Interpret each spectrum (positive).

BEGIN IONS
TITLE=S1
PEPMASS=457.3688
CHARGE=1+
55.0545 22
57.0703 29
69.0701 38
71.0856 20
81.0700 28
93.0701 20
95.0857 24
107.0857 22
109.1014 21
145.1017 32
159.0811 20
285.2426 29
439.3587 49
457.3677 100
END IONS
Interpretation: Composition C30H49O3+; not identified further. Confidence 1.00. Retention time: 517 s.

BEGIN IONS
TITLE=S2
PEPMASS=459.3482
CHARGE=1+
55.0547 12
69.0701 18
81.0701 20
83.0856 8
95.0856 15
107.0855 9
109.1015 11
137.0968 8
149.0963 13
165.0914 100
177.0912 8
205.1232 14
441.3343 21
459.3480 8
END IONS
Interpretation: Composition C29H47O4+; not identified further. Likely class: Prenol lipids. Confidence 1.00. Retention time: 520 s.

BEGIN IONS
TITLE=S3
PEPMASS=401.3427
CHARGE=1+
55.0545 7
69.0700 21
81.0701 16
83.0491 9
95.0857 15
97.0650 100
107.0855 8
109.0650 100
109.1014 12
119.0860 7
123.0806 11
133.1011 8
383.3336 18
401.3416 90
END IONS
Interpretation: Composition C27H45O2+; not identified further. Likely class: Steroids and steroid derivatives. Confidence 1.00. Retention time: 522 s.

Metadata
Organism: Mus musculus
Acquired on: Q Exactive
Data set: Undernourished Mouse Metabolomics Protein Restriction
Keywords: mouse fecal metabolome, undernourished mice
